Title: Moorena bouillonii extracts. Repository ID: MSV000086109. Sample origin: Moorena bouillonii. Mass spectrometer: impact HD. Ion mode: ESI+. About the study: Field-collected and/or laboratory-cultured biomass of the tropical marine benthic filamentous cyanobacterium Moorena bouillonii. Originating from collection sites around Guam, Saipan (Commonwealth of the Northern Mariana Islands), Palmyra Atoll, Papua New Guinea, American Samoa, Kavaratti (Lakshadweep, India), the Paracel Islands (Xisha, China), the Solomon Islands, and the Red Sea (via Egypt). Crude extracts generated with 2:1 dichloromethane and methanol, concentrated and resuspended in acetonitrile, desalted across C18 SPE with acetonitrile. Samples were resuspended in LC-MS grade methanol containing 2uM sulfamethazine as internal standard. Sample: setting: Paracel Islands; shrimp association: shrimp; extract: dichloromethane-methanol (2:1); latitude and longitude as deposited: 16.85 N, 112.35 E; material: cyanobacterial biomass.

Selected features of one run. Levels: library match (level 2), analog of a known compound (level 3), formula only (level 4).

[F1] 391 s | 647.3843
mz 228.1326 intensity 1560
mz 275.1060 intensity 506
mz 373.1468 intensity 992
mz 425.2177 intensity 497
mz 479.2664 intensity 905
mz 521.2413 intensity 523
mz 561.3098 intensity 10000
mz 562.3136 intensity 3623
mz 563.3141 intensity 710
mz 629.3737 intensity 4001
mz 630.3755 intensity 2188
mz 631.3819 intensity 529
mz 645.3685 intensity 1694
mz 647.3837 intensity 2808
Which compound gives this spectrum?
Best formula C40H49F3N2O2 as [M+H]+; not identified further.
Annotated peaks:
- 275.1060 C19H15O2+
- 479.2664 C30H34F3N2+
- 521.2413 C31H32F3N2O2+
- 561.3098 C35H40F3N2O+ loss of C5H10O
- 629.3737 C40H48F3N2O+ loss of H2O
- 647.3837 C40H50F3N2O2+ (precursor)

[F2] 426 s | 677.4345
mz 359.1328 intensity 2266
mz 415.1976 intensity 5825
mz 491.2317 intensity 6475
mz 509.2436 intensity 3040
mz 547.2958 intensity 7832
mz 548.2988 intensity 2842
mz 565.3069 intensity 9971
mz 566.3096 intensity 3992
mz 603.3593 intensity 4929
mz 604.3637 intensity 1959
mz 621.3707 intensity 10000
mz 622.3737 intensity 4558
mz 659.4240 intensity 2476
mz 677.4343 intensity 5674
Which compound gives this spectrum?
The ion is best explained as C34H55F2N8O4+.
Annotated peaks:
- 415.1976 C19H25N7O4+•
- 491.2317 C22H29F2N8O3+
- 509.2436 C22H31F2N8O4+
- 547.2958 C26H37F2N8O3+
- 565.3069 C26H39F2N8O4+
- 621.3707 C30H47F2N8O4+ loss of C4H8
- 677.4343 C34H55F2N8O4+ (precursor)

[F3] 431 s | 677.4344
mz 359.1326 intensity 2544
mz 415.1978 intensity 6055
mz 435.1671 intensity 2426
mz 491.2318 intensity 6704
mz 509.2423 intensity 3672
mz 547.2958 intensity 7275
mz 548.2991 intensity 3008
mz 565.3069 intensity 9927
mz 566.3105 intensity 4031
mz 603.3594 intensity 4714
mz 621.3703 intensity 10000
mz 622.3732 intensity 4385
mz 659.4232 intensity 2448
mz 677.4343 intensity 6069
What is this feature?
The ion is best explained as C34H55F2N8O4+.
Annotated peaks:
- 415.1978 C19H25N7O4+•
- 491.2318 C22H29F2N8O3+
- 509.2423 C22H31F2N8O4+
- 547.2958 C26H37F2N8O3+
- 565.3069 C26H39F2N8O4+
- 621.3703 C30H47F2N8O4+ loss of C4H8
- 677.4343 C34H55F2N8O4+ (precursor)

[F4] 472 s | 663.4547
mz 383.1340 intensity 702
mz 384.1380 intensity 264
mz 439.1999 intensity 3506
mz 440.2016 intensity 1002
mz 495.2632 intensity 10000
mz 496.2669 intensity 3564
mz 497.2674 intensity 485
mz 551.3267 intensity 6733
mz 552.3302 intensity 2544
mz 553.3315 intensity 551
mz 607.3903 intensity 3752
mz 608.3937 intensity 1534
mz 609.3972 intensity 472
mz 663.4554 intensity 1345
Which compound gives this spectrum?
[M+H]+ of Tris(2,4-di-tert-butylphenyl)phosphate (C42H63O4P); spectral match. CC(C)(C)c1ccc(OP(=O)(Oc2ccc(C(C)(C)C)cc2C(C)(C)C)Oc2ccc(C(C)(C)C)cc2C(C)(C)C)c(C(C)(C)C)c1. Compound class: Organic acids and derivatives > Organic phosphoric acids and derivatives.
Annotated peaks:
- 551.3267 C34H48O4P+
- 607.3903 C38H56O4P+ loss of C4H8
- 663.4554 C42H64O4P+ (precursor)

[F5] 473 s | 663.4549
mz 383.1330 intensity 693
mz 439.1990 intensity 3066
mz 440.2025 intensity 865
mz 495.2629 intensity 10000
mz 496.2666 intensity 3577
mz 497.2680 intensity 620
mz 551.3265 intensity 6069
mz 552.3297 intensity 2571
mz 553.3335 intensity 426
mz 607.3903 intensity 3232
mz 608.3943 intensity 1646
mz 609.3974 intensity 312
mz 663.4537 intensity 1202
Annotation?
Neutral formula C42H63O4P ([M+H]+); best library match Tris(2,4-di-tert-butylphenyl)phosphate, SMILES C(C)(C)(C)c1cc(C(C)(C)C)ccc1OP(=O)(Oc1ccc(C(C)(C)C)cc1C(C)(C)C)Oc1ccc(C(C)(C)C)cc1C(C)(C)C. Class: Organic acids and derivatives > Organic phosphoric acids and derivatives.
Annotated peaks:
- 551.3265 C34H48O4P+
- 607.3903 C38H56O4P+ loss of C4H8
- 663.4537 C42H64O4P+ (precursor)

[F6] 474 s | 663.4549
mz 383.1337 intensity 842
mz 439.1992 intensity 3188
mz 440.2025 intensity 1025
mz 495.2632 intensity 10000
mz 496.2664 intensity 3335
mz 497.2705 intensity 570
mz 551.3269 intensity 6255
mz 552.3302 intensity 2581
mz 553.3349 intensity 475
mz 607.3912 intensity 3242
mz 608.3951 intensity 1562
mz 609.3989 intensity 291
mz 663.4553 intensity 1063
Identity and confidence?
Level 2: Tris(2,4-di-tert-butylphenyl)phosphate | C42H63O4P | [M+H]+ | CC(C)(C)c1ccc(OP(=O)(Oc2ccc(C(C)(C)C)cc2C(C)(C)C)Oc2ccc(C(C)(C)C)cc2C(C)(C)C)c(C(C)(C)C)c1.
Annotated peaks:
- 551.3269 C34H48O4P+
- 607.3912 C38H56O4P+ loss of C4H8
- 663.4553 C42H64O4P+ (precursor)

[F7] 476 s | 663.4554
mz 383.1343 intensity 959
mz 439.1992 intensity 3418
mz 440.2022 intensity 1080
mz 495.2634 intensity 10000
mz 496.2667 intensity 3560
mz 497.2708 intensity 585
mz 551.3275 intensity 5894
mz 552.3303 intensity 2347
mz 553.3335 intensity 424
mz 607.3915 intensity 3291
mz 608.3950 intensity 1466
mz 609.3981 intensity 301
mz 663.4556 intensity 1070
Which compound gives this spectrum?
Neutral formula C42H63O4P ([M+H]+); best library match Tris(2,4-di-tert-butylphenyl)phosphate, SMILES CC(C)(C)c1ccc(OP(=O)(Oc2ccc(C(C)(C)C)cc2C(C)(C)C)Oc2ccc(C(C)(C)C)cc2C(C)(C)C)c(C(C)(C)C)c1. Class: Organic acids and derivatives / Organic phosphoric acids and derivatives.
Annotated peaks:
- 551.3275 C34H48O4P+
- 607.3915 C38H56O4P+ loss of C4H8
- 663.4556 C42H64O4P+ (precursor)

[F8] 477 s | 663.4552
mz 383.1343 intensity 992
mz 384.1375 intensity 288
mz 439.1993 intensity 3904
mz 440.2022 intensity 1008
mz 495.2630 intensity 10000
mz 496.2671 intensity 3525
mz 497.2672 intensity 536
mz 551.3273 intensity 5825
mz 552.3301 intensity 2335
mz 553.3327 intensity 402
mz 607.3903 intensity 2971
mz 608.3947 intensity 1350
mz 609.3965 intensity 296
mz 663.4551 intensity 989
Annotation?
Putatively Tris(2,4-di-tert-butylphenyl)phosphate (C42H63O4P, [M+H]+): CC(C)(C)c1cc(C(C)(C)C)ccc1OP(=O)(Oc1ccc(C(C)(C)C)cc1C(C)(C)C)Oc1ccc(C(C)(C)C)cc1C(C)(C)C.
Annotated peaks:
- 551.3273 C34H48O4P+
- 607.3903 C38H56O4P+ loss of C4H8
- 663.4551 C42H64O4P+ (precursor)
